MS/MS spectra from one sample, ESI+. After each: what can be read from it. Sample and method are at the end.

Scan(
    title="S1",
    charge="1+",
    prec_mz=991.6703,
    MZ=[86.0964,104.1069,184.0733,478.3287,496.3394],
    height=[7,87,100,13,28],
    assignment=["C5H12N+","C5H14NO+","C5H15NO4P+","C24H49NO6P+","C24H51NO7P+"]
)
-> Ion formula C48H101N2O14P2+; adduct and structure open. Likely class: Glycerophospholipids. RT 7.0 min.

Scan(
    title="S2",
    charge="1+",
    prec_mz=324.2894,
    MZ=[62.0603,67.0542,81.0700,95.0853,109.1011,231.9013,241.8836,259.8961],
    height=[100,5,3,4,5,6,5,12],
    assignment=["C2H8NO+","C5H7+","","C7H11+","C8H13+","","",""]
)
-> Fragments are those of a N-acylethanolamine. Mass fits NAE 18:2, C20H37NO2, as [M+H]+. RT 7.8 min.

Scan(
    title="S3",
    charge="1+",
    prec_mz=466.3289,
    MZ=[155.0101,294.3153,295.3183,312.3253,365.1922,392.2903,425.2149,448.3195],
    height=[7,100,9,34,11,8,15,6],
    assignment=["C3H8O5P+","C20H40N+","","C20H42NO+","","","","C23H47NO5P+"]
)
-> Likely formula C23H48NO6P ([M+H]+, ion C23H49NO6P+). Likely class: Glycerophospholipids. RT 8.0 min.
Chance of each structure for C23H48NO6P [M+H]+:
CCCCCCCCC=CCCCCCCCCNCCOP(=O)(O)OCC(O)CO (in silico) 0.09
none of these 0.91

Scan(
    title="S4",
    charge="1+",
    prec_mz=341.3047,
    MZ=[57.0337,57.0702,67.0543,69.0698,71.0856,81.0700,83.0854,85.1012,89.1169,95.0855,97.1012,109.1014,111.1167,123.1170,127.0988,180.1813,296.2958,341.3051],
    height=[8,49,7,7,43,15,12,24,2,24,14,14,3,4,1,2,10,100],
    assignment=["C3H5O+","C4H9+","C5H7+","C5H9+","C5H11+","C6H9+","C6H11+","C6H13+","","C7H11+","C7H13+","C8H13+","C8H15+","C9H15+","","","","C21H41O3+ (precursor)"]
)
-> Ion formula C21H41O3+; adduct and structure open. Likely class: Glycerolipids. RT 7.7 min.

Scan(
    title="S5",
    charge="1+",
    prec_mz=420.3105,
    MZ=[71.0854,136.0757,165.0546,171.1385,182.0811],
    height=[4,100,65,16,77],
    assignment=["C5H11+","C8H10NO+","C9H9O3+","","C9H12NO3+"]
)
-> Tyr-C16:0, C25H41NO4, [M+H]+, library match (level 2). SMILES CCCCCCCCCCCCCCCC(=O)NC(Cc1ccc(O)cc1)C(=O)O Chain isomers are possible. Belongs to Carboxylic acids and derivatives. RT 8.0 min.

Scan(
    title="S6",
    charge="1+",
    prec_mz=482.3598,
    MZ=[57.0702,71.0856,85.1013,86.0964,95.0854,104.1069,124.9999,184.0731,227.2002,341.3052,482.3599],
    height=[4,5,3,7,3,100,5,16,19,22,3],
    assignment=["C4H9+","C5H11+","C6H13+","C5H12N+","","C5H14NO+","C2H6O4P+","C5H15NO4P+","","","C24H53NO6P+ (precursor)"]
)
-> Level 3: C24H52NO6P | [M+H]+ | LPC O-16:0 or isomer. Branching and the place of the chain on the backbone are not determined. Belongs to ether lysophosphatidylcholine. RT 7.6 min.

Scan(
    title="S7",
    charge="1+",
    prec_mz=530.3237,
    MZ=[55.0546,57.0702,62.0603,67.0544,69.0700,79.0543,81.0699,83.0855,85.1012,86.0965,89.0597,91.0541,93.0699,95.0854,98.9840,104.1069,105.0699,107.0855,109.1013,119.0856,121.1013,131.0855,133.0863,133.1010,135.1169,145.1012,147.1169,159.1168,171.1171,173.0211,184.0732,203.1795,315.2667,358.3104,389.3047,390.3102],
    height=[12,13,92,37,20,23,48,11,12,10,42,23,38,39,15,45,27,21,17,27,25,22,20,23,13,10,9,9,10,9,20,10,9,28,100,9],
    assignment=["C4H7+","C4H9+","C2H8NO+","C5H7+","C5H9+","C6H7+","C6H9+","C6H11+","C6H13+","C5H12N+","","C7H7+","C7H9+","C7H11+","H4O4P+","C5H14NO+","C8H9+","C8H11+","C8H13+","C9H11+","C9H13+","C10H11+","","C10H13+","C10H15+","C11H13+","C11H15+","C12H15+","C13H15+","C3H10O6P+","C5H15NO4P+","C15H23+","","C24H40NO+","C25H41O3+",""]
)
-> Ion formula C27H49NO7P+; adduct and structure open. Likely class: Glycerophospholipids. RT 7.2 min.

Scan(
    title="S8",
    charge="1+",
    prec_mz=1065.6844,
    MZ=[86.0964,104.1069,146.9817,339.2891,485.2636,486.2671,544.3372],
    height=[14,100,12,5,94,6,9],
    assignment=["C5H12N+","C5H14NO+","C2H5NaO4P+","","","",""]
)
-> Ion formula C52H104N2NaO14P2+; adduct and structure open. Likely class: Glycerophospholipids. RT 7.2 min.

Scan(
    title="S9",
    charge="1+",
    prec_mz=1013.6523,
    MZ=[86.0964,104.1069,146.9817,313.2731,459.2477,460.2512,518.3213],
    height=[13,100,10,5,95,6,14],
    assignment=["C5H12N+","C5H14NO+","C2H5NaO4P+","","","","C24H50NNaO7P+"]
)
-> Ion formula C48H100N2NaO14P2+; adduct and structure open. Likely class: Glycerophospholipids. RT 7.0 min.

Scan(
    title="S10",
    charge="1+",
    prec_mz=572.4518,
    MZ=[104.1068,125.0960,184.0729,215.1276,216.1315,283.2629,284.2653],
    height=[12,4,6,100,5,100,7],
    assignment=["C5H14NO+","C8H13O+","","C11H19O4+","","C18H35O2+",""]
)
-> Ion formula probably C32H62NO7+. RT 7.0 min.

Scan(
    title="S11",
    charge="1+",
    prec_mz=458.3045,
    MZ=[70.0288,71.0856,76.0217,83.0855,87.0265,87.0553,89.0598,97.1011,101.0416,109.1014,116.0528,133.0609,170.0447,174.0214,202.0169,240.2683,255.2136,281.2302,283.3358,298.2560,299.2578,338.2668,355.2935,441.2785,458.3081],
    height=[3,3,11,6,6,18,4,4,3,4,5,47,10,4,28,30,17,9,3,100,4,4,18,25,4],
    assignment=["","","C2H6NS+","C6H11+","C4H7S+","C3H7N2O+","","","","C8H13+","C5H10NS+","C4H9N2O3+","C7H8NO4+","","C7H8NO4S+","C16H34N+","C16H31S+","C18H33S+","","C18H36NS+","","","","C23H41N2O4S+","C23H44N3O4S+ (precursor)"]
)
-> Level 4: C23H43N3O4S | [M+H]+. RT 8.0 min.

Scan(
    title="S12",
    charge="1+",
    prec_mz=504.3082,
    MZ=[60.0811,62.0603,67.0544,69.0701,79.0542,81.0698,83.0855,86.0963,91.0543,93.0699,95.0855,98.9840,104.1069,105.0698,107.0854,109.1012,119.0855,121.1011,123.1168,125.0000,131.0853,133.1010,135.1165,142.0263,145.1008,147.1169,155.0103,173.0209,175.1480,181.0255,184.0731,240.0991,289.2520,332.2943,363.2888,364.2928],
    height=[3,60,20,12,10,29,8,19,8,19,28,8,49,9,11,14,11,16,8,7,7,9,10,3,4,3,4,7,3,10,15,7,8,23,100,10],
    assignment=["","C2H8NO+","C5H7+","C5H9+","C6H7+","C6H9+","C6H11+","C5H12N+","C7H7+","C7H9+","C7H11+","H4O4P+","C5H14NO+","C8H9+","C8H11+","C8H13+","C9H11+","C9H13+","C9H15+","C2H6O4P+","C10H11+","C10H13+","C10H15+","","","","","C3H10O6P+","","C5H10O5P+","C5H15NO4P+","C8H19NO5P+","C20H33O+","C22H38NO+","C23H39O3+",""]
)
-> Ion formula C25H47NO7P+; adduct and structure open. Likely class: Glycerophospholipids. RT 6.9 min.

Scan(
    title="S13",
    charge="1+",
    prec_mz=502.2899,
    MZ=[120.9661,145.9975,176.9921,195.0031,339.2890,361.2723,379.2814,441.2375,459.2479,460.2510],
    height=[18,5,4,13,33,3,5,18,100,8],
    assignment=["","C2H6NNaO3P+","C3H7NaO5P+","C3H9NaO6P+","C21H39O3+","C21H38NaO3+","C21H40NaO4+","C21H39NaO6P+","C21H41NaO7P+",""]
)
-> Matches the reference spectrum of LPE 18:1: C23H46NO7P, ion [M+Na]+. Class: lysophosphatidylethanolamine. RT 7.1 min.

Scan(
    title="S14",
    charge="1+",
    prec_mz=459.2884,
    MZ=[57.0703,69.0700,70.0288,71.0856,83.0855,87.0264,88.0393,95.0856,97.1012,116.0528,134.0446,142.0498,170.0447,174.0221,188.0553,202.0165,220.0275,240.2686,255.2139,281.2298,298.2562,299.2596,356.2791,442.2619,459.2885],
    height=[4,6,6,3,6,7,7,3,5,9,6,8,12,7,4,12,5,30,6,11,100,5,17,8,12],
    assignment=["C4H9+","C5H9+","C3H4NO+","","C6H11+","C4H7S+","C3H6NO2+","","C7H13+","C5H10NS+","C4H8NO4+","C6H8NO3+","C7H8NO4+","C6H8NO3S+","C7H10NO5+","C7H8NO4S+","C7H10NO5S+","C16H34N+","C16H31S+","C18H33S+","C18H36NS+","","C20H38NO4+","C23H40NO5S+","C23H43N2O5S+ (precursor)"]
)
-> Ion formula C23H43N2O5S+; adduct and structure open. RT 8.1 min.

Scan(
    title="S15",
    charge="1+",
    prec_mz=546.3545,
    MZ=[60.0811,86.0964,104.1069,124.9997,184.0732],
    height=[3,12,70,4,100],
    assignment=["","C5H12N+","C5H14NO+","","C5H15NO4P+"]
)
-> [M+H]+ of LPC 20:3, C28H52NO7P (rule-based lipid annotation). RT 7.0 min.

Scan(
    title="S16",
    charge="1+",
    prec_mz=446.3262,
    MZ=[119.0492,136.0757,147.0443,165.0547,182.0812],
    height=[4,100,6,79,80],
    assignment=["C8H7O+","C8H10NO+","C9H7O2+","C9H9O3+","C9H12NO3+"]
)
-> Ion formula C27H44NO4+; adduct and structure open. Likely class: Carboxylic acids and derivatives. RT 8.1 min.

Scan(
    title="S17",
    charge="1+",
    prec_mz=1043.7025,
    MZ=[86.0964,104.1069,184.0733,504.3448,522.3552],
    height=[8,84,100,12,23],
    assignment=["C5H12N+","C5H14NO+","C5H15NO4P+","C26H51NO6P+",""]
)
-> Ion formula C52H105N2O14P2+; adduct and structure open. Likely class: Glycerophospholipids. RT 7.2 min.

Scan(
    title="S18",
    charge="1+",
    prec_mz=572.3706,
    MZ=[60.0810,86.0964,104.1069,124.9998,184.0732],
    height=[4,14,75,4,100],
    assignment=["","C5H12N+","C5H14NO+","","C5H15NO4P+"]
)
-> LPC 22:4, C30H54NO7P, [M+H]+; lysophosphatidylcholine by its class-specific fragments. RT 7.3 min.

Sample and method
Source given for the study: Mammalia
Instrument: Q Exactive
Material: in vitro digested food
Extract: 50% methanol
Method: LC-MS/MS, Q Exactive, DDA
Project: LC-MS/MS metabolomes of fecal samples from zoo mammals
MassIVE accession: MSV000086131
